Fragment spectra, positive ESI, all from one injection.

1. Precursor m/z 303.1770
Top: m/z 195.098 [C9H13N3O2+•] / 165.087 [C6H9N6+]
High: m/z 271.150 [C10H19N6O3+ loss of CH4O]
Mid: m/z 166.093 / 196.099 / 163.069 [C5H11N2O4+] / 157.082 / 303.177 [precursor] / 272.153 / 149.095
Low: m/z 151.070 / 147.079 / 181.081 / 301.165 / 289.163 / 131.084 / 241.142 / 196.122
Result: Ion formula C11H23N6O4+; adduct and structure open. Estimated probability 0.90. Observed at 3.5 min.

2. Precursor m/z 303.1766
Top: m/z 195.098 [C9H13N3O2+•] / 165.087 [C6H9N6+]
High: m/z 271.150 [C10H19N6O3+ loss of CH4O]
Mid: m/z 196.102 / 163.071 / 303.176 [precursor] / 166.091 / 272.152 / 157.086
Low: m/z 111.083 / 241.140 / 181.084 / 273.134 / 213.044 / 151.079 / 289.160 / 211.094 / 225.105
Result: Ion formula C11H23N6O4+; adduct and structure open. Estimated probability 0.90. Observed at 3.5 min.

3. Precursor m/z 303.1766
Top: m/z 165.087 [C6H9N6+] / 195.098 [C9H13N3O2+•]
High: m/z 271.152
Mid: m/z 196.098 / 166.088 / 303.172 [precursor] / 163.070 [C5H11N2O4+] / 157.082 / 241.133
Low: m/z 225.111 / 148.075 / 139.074 / 197.108 / 179.069 / 149.096 / 272.154 / 138.076 / 226.103
Result: Ion formula C11H23N6O4+; adduct and structure open. Estimated probability 0.90. Observed at 3.5 min.

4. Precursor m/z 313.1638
Top: m/z 157.085 [C8H13O3+] / 155.105 [C9H15O2+]
High: m/z 139.073 / 111.079 [C7H11O+]
Mid: m/z 158.088 / 137.094 [C9H13O+] / 156.109 / 109.099 / 140.076
Low: m/z 83.047 / 313.164 / 231.055 / 175.092 / 195.102 / 87.049 / 148.072 / 249.063 / 93.066
Result: Ion formula C16H25O6+; adduct and structure open. Estimated probability 0.99. Observed at 3.6 min.

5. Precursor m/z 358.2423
Top: m/z 341.215 [C15H33O8+ loss of NH3] / 358.242 [precursor]
High: m/z 103.074 / 133.085 [C6H13O3+] / 342.219
Mid: m/z 147.100 [C7H15O3+] / 89.058 [C4H9O2+] / 177.110
Low: m/z 253.163 / 343.222 / 221.138 / 191.125 / 356.226 / 279.113 / 231.052 / 134.089 / 280.132 / 213.040
Result: Ion formula C15H36NO8+; adduct and structure open. Another ion of the same compound would help confirm this. Estimated probability 0.92. Observed at 3.6 min.

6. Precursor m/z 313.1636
Top: m/z 157.085 [C8H13O3+]
High: m/z 155.105 [C9H15O2+] / 139.074 [C8H11O2+]
Mid: m/z 156.108 / 111.079 [C7H11O+] / 158.087 / 109.100 [C8H13+] / 137.094
Low: m/z 311.175 / 311.149 / 83.084 / 159.091 / 103.075 / 237.104 / 135.048 / 140.071 / 187.064 / 135.077
Result: Ion formula C16H25O6+; adduct and structure open. Estimated probability 0.99. Observed at 3.6 min.

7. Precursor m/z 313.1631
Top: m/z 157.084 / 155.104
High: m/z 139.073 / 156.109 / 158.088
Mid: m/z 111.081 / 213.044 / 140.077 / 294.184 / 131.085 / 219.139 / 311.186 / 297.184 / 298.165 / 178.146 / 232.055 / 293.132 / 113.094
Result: No annotation. Observed at 3.6 min.

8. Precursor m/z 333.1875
Top: m/z 163.071 [C6H7N6+]
High: m/z 225.110 [C10H15N3O3+•] / 333.188 [precursor] / 195.098 [C9H13N3O2+•] / 165.086 [C5H13N2O4+]
Mid: m/z 271.150 [C10H19N6O3+ loss of C2H6O2] / 301.161 [C11H21N6O4+ loss of CH4O] / 179.068 / 177.084 / 164.075 / 239.121 / 196.103 / 302.167 / 331.178 / 151.075 / 133.064 / 229.119 [C11H13N6+] / 147.040
Result: Likely formula C12H24N6O5 ([M+H]+, ion C12H25N6O5+). Estimated probability 0.93. Observed at 3.7 min.
Candidates for C12H24N6O5 [M+H]+, with the chance of each: COCN(COC)c1nc(NCO)nc(N(COC)COC)n1 47% | COCNc1nc(N(CO)COC)nc(N(COC)COC)n1 30% | not listed 23%

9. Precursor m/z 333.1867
Top: m/z 163.071 / 225.107
High: m/z 301.160 [C11H21N6O4+ loss of CH4O] / 165.087 [C6H9N6+] / 195.093
Mid: m/z 241.142 / 239.126 / 207.100 / 177.087 / 271.149 [C10H19N6O3+ loss of C2H6O2] / 211.094 / 302.161 / 168.078 / 166.083 / 164.074 / 315.200 / 193.086 / 240.152
Result: Likely formula C12H24N6O5 ([M+H]+, ion C12H25N6O5+). Estimated probability 0.93. Observed at 3.7 min.
Candidates for C12H24N6O5 [M+H]+, with the chance of each: COCN(COC)c1nc(NCO)nc(N(COC)COC)n1 47% | COCNc1nc(N(CO)COC)nc(N(COC)COC)n1 30% | not listed 23%

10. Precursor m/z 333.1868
Top: m/z 163.071 [C6H7N6+]
High: m/z 225.109 [C10H15N3O3+•] / 333.187 [precursor] / 165.089 [C8H11N3O+•] / 301.161 / 195.099 [C9H13N3O2+•]
Mid: m/z 239.124 [C9H15N6O2+ loss of C3H10O3] / 207.101 / 164.073 / 271.147 / 302.161 / 229.121 / 255.109 / 177.083 / 173.048
Low: m/z 241.143 / 331.172 / 313.103
Result: Likely formula C12H24N6O5 ([M+H]+, ion C12H25N6O5+). Estimated probability 0.94. Observed at 3.7 min.
Candidates for C12H24N6O5 [M+H]+, with the chance of each: COCN(COC)c1nc(NCO)nc(N(COC)COC)n1 47% | COCNc1nc(N(CO)COC)nc(N(COC)COC)n1 30% | not listed 23%

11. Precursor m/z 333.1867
Top: m/z 163.072 [C6H7N6+]
High: m/z 225.109 [C10H15N3O3+•] / 301.161 [C11H21N6O4+ loss of CH4O] / 165.087 [C6H9N6+] / 271.152
Mid: m/z 177.084 / 195.097 [C6H15N2O5+] / 239.126 / 149.057 / 164.078 / 226.107 / 241.146 / 272.153
Low: m/z 166.091 / 240.124 / 196.103 / 331.185 / 164.054
Result: Likely formula C12H24N6O5 ([M+H]+, ion C12H25N6O5+). Estimated probability 0.94. Observed at 3.8 min.
Candidates for C12H24N6O5 [M+H]+, with the chance of each: COCN(COC)c1nc(NCO)nc(N(COC)COC)n1 47% | COCNc1nc(N(CO)COC)nc(N(COC)COC)n1 30% | not listed 23%

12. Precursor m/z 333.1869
Top: m/z 163.071 / 225.109 [C10H15N3O3+•]
High: m/z 195.098 / 165.086 / 301.161 [C11H21N6O4+ loss of CH4O] / 239.124 [C9H15N6O2+ loss of C3H10O3]
Mid: m/z 271.148 [C10H19N6O3+ loss of C2H6O2] / 177.086 [C6H13N2O4+] / 226.110 / 302.163 / 240.126 / 181.080 [C5H13N2O5+] / 241.141 / 136.062 / 196.091 [C5H14N3O5+]
Low: m/z 269.135 / 164.074 / 331.212
Result: Likely formula C12H24N6O5 ([M+H]+, ion C12H25N6O5+). Estimated probability 0.95. Observed at 3.8 min.
Candidates for C12H24N6O5 [M+H]+, with the chance of each: COCN(COC)c1nc(NCO)nc(N(COC)COC)n1 47% | COCNc1nc(N(CO)COC)nc(N(COC)COC)n1 30% | not listed 23%

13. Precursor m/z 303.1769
Top: m/z 195.098 [C9H13N3O2+•] / 165.086
High: m/z 271.151
Mid: m/z 163.069 / 196.104 / 225.108 [C8H13N6O2+ loss of C3H10O2] / 289.163 / 303.175 [precursor]
Low: m/z 166.089 / 272.150 / 239.121 / 241.135 / 301.174 / 149.092 / 181.100 / 219.094 / 221.060 / 181.081
Result: Ion formula C11H23N6O4+; adduct and structure open. Estimated probability 0.90. Observed at 3.8 min.

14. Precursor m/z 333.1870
Top: m/z 163.071 / 225.108
High: m/z 301.161 [C11H21N6O4+ loss of CH4O] / 195.097 [C6H15N2O5+] / 165.085 [C5H13N2O4+] / 239.124 [C9H15N6O2+ loss of C3H10O3]
Mid: m/z 271.151 / 177.086 [C6H13N2O4+] / 226.109 / 164.071 / 302.161 / 207.095 [C7H15N2O5+]
Low: m/z 241.140 / 319.171 / 166.088 / 196.101 / 255.113 / 240.125
Result: Likely formula C12H24N6O5 ([M+H]+, ion C12H25N6O5+). Estimated probability 0.96. Observed at 3.9 min.
Candidates for C12H24N6O5 [M+H]+, with the chance of each: COCN(COC)c1nc(NCO)nc(N(COC)COC)n1 47% | COCNc1nc(N(CO)COC)nc(N(COC)COC)n1 30% | not listed 23%

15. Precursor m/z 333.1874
Top: m/z 163.071 [C6H7N6+] / 225.108
High: m/z 301.160 [C11H21N6O4+ loss of CH4O] / 195.098 [C9H13N3O2+•] / 165.087
Mid: m/z 239.124 [C9H15N6O2+ loss of C3H10O3] / 271.149 [C10H19N6O3+ loss of C2H6O2] / 226.110 / 177.086 / 207.097 [C7H15N2O5+] / 164.074 / 302.167
Low: m/z 240.124 / 272.150 / 241.136 / 178.090 / 319.170 / 209.114
Result: Likely formula C12H24N6O5 ([M+H]+, ion C12H25N6O5+). Estimated probability 0.97. Observed at 3.9 min.
Candidates for C12H24N6O5 [M+H]+, with the chance of each: COCN(COC)c1nc(NCO)nc(N(COC)COC)n1 47% | COCNc1nc(N(CO)COC)nc(N(COC)COC)n1 30% | not listed 23%

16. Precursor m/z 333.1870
Top: m/z 163.072 [C6H7N6+] / 225.109 [C10H15N3O3+•] / 301.161 [C11H21N6O4+ loss of CH4O]
High: m/z 195.099 [C9H13N3O2+•] / 239.125 [C11H17N3O3+•]
Mid: m/z 165.087 / 271.151 / 226.111 / 177.088 / 302.164 / 164.074 / 207.098 / 319.173
Low: m/z 196.104 / 331.202 / 272.149 / 241.143 / 269.130
Result: Likely formula C12H24N6O5 ([M+H]+, ion C12H25N6O5+). Estimated probability 0.96. Observed at 3.9 min.
Candidates for C12H24N6O5 [M+H]+, with the chance of each: COCN(COC)c1nc(NCO)nc(N(COC)COC)n1 47% | COCNc1nc(N(CO)COC)nc(N(COC)COC)n1 30% | not listed 23%

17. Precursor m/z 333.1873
Top: m/z 163.072 [C6H7N6+] / 225.109 [C10H15N3O3+•]
High: m/z 301.161 [C11H21N6O4+ loss of CH4O] / 239.126 [C11H17N3O3+•] / 195.100
Mid: m/z 165.086 / 177.088 [C7H9N6+] / 164.071 / 271.150 / 207.102 / 226.111 / 302.162 / 331.209
Low: m/z 196.095 / 255.117 / 269.133 / 272.149 / 319.175
Result: Likely formula C12H24N6O5 ([M+H]+, ion C12H25N6O5+). Estimated probability 0.97. Observed at 3.9 min.
Candidates for C12H24N6O5 [M+H]+, with the chance of each: COCN(COC)c1nc(NCO)nc(N(COC)COC)n1 47% | COCNc1nc(N(CO)COC)nc(N(COC)COC)n1 30% | not listed 23%

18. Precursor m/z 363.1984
Top: m/z 163.071 / 207.098 [C10H13N3O2+•]
High: m/z 177.086 [C6H13N2O4+] / 239.125 [C11H17N3O3+•] / 269.135 [C12H19N3O4+•] / 331.174 / 255.121
Mid: m/z 301.160 [C11H21N6O4+ loss of C2H6O2] / 225.106 [C7H17N2O6+] / 164.073 / 208.102 / 165.086 [C5H13N2O4+] / 193.081 / 195.102 / 361.183 / 151.070 [C4H11N2O4+] / 121.062 / 283.155
Result: Likely formula C13H26N6O6 ([M+H]+, ion C13H27N6O6+). Class: Organonitrogen compounds. Estimated probability 0.90. Observed at 4.0 min.
Candidates for C13H26N6O6 [M+H]+, with the chance of each: COCN(CO)c1nc(N(CO)COC)nc(N(COC)COC)n1 46% | COCN(COC)c1nc(N(CO)CO)nc(N(COC)COC)n1 23% | not listed 31%

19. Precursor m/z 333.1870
Top: m/z 163.071 [C6H7N6+] / 225.108 / 301.161 [C11H21N6O4+ loss of CH4O]
High: m/z 195.098 / 239.123 [C9H15N6O2+ loss of C3H10O3] / 271.151 / 165.087 [C6H9N6+]
Mid: m/z 177.087 [C7H9N6+] / 226.111 / 302.163 / 207.098 / 164.074
Low: m/z 319.172 / 241.139 / 240.127 / 196.101 / 272.151 / 166.090
Result: Likely formula C12H24N6O5 ([M+H]+, ion C12H25N6O5+). Estimated probability 0.97. Observed at 4.0 min.
Candidates for C12H24N6O5 [M+H]+, with the chance of each: COCN(COC)c1nc(NCO)nc(N(COC)COC)n1 47% | COCNc1nc(N(CO)COC)nc(N(COC)COC)n1 30% | not listed 23%

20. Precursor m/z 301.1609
Top: m/z 163.071
High: m/z 225.108 [C8H13N6O2+ loss of C3H8O2] / 239.125
Mid: m/z 195.097 [C7H11N6O+] / 165.086 [C5H13N2O4+] / 177.087 / 164.072 / 226.111 / 301.162 [precursor] / 271.152 / 135.079 / 207.099
Low: m/z 240.124 / 129.055 / 163.038 / 196.103 / 166.086 / 178.090
Result: Likely formula C11H20N6O4 ([M+H]+, ion C11H21N6O4+). Estimated probability 0.93. Observed at 4.0 min.
Candidates, with the chance of each: COCNc1nc(N(CO)COC)nc(N(CO)COC)n1 as [M+H-H2O]+ 18% | COCNc1nc(NC(C)=O)nc(N(COC)COC)n1 as [M+H]+ 7% | COCN(CO)c1nc(NCO)nc(N(COC)COC)n1 as [M+H-H2O]+ 6% | COCNc1nc(N(C)COC)nc(N(C=O)COC)n1 as [M+H]+ 4% | not listed 65%

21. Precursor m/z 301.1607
Top: m/z 163.071 [C6H7N6+] / 225.108 [C8H13N6O2+ loss of C3H8O2]
High: m/z 239.125 / 165.086
Mid: m/z 195.097 [C7H11N6O+] / 177.087 [C9H11N3O+•] / 164.070 / 207.098 [C8H11N6O+ loss of C3H10O3] / 301.163 [precursor] / 226.112 / 240.126
Low: m/z 196.098 / 271.148 / 99.041 / 209.113 / 136.081 / 237.075 / 241.128
Result: Likely formula C11H20N6O4 ([M+H]+, ion C11H21N6O4+). Estimated probability 0.92. Observed at 4.0 min.
Candidates, with the chance of each: COCNc1nc(N(CO)COC)nc(N(CO)COC)n1 as [M+H-H2O]+ 18% | COCNc1nc(NC(C)=O)nc(N(COC)COC)n1 as [M+H]+ 7% | COCN(CO)c1nc(NCO)nc(N(COC)COC)n1 as [M+H-H2O]+ 6% | COCNc1nc(N(C)COC)nc(N(C=O)COC)n1 as [M+H]+ 4% | not listed 65%

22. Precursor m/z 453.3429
Top: m/z 453.342 [precursor]
Mid: m/z 435.331 [C24H43N4O3+ loss of H2O] / 210.147 [C12H20NO2+] / 209.164 [C12H21N2O+] / 182.153 [C11H20NO+]
Low: m/z 326.278 [C18H36N3O2+] / 336.227 / 226.189 [C12H24N3O+] / 436.339 [C24H44N4O3+•] / 211.152 / 100.111 [C6H14N+] / 227.176 / 451.254 / 183.156 / 327.284 / 417.321 [C24H41N4O2+ loss of 2 H2O] / 228.158 [C12H22NO3+] / 269.127
Result: Ion formula C24H45N4O4+; adduct and structure open. Class: Lactams. Estimated probability 1.00. Observed at 4.1 min.

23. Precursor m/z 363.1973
Top: m/z 163.071 / 177.087 / 207.098
High: m/z 269.135 [C10H17N6O3+ loss of C3H10O3] / 331.172 / 239.124 [C11H17N3O3+•] / 225.107 [C7H17N2O6+] / 255.119 [C11H17N3O4+•]
Mid: m/z 301.160 [C11H21N6O4+ loss of C2H6O2] / 283.149 [C11H19N6O3+ loss of C2H8O3] / 332.174 / 164.073 / 270.136 / 193.083 / 208.100
Low: m/z 256.124 / 178.089 / 302.164
Result: Likely formula C13H26N6O6 ([M+H]+, ion C13H27N6O6+). Class: Organonitrogen compounds. Estimated probability 0.92. Observed at 4.1 min.
Candidates for C13H26N6O6 [M+H]+, with the chance of each: COCN(CO)c1nc(N(CO)COC)nc(N(COC)COC)n1 46% | COCN(COC)c1nc(N(CO)CO)nc(N(COC)COC)n1 23% | not listed 31%

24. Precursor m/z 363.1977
Top: m/z 163.071 [C6H7N6+] / 207.098 [C10H13N3O2+•] / 269.135 [C10H17N6O3+ loss of C3H10O3]
High: m/z 177.086 / 331.171 [C12H23N6O5+ loss of CH4O] / 225.109 [C10H15N3O3+•] / 239.124 [C11H17N3O3+•] / 255.120 [C11H17N3O4+•] / 301.162 / 283.150 [C11H19N6O3+ loss of C2H8O3]
Mid: m/z 361.219 / 164.075 / 193.081 / 332.175 / 240.125 / 208.099 / 270.138 / 287.144 [C10H19N6O4+ loss of C3H8O2]
Result: Likely formula C13H26N6O6 ([M+H]+, ion C13H27N6O6+). Class: Organonitrogen compounds. Estimated probability 0.90. Observed at 4.2 min.
Candidates for C13H26N6O6 [M+H]+, with the chance of each: COCN(CO)c1nc(N(CO)COC)nc(N(COC)COC)n1 46% | COCN(COC)c1nc(N(CO)CO)nc(N(COC)COC)n1 23% | not listed 31%

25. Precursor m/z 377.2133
Top: m/z 177.087 [C7H9N6+] / 207.097 [C8H11N6O+]
High: m/z 163.072 [C6H7N6+] / 269.137 / 283.150 [C11H19N6O3+ loss of C3H10O3] / 345.186 / 239.125
Mid: m/z 178.091 / 253.139 / 315.179 / 208.101 / 375.242 / 193.081 / 375.216 / 241.074 / 301.148
Low: m/z 208.080 / 165.083
Result: [M+H]+ of C14H28N6O6; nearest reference COCN(CO)c1nc(N(COC)COC)nc(N(COC)COC)n1, or a close isomer. Observed at 4.2 min.

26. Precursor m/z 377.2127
Top: m/z 177.086 [C6H13N2O4+] / 207.097
High: m/z 163.071 / 283.149 [C11H19N6O3+ loss of C3H10O3] / 269.135 [C12H19N3O4+•] / 345.185 / 239.123 [C8H19N2O6+]
Mid: m/z 208.100 / 315.179 / 346.188 / 178.088 / 375.233 / 375.182 / 363.201 / 151.069 / 301.156 / 270.143
Low: m/z 171.094
Result: [M+H]+ of C14H28N6O6; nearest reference COCN(CO)c1nc(N(COC)COC)nc(N(COC)COC)n1, or a close isomer. Observed at 4.2 min.

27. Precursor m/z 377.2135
Top: m/z 177.089 [C9H11N3O+•] / 207.097 [C8H11N6O+] / 283.151 / 269.134 [C12H19N3O4+•] / 345.188
High: m/z 239.124 [C11H17N3O3+•] / 163.070 [C5H11N2O4+]
Mid: m/z 284.150 / 315.175 / 363.197 / 375.232 / 359.200 / 375.174 / 178.090 / 346.185 / 270.139 / 316.179 / 253.143
Result: [M+H]+ of C14H28N6O6; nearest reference COCN(CO)c1nc(N(COC)COC)nc(N(COC)COC)n1, or a close isomer. Observed at 4.2 min.

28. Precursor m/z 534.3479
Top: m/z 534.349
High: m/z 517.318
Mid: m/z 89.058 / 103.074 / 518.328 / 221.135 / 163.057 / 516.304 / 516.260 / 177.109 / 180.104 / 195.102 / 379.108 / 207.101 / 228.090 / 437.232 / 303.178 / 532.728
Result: No confident match or formula. Observed at 4.3 min.

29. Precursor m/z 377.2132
Top: m/z 207.097 [C8H11N6O+] / 177.087 / 283.150 [C11H19N6O3+ loss of C3H10O3] / 345.187 / 269.135 [C12H19N3O4+•]
High: m/z 163.070 [C5H11N2O4+] / 239.123 [C8H19N2O6+] / 315.174
Mid: m/z 284.154 / 208.103 / 270.137 / 363.198 / 178.089 / 346.193 / 375.230 / 253.140
Low: m/z 375.148 / 301.163
Result: Level 3: C14H28N6O6 | [M+H]+ | COCN(CO)c1nc(N(COC)COC)nc(N(COC)COC)n1 or isomer. Observed at 4.4 min.

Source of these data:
Species named by the depositors: Sediment community
Acquired on: maXis
Extract: ethyl acetate
Method: maXis
Material: sediment extract
Project: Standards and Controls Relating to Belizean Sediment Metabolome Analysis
Tags: Sediment metabolome
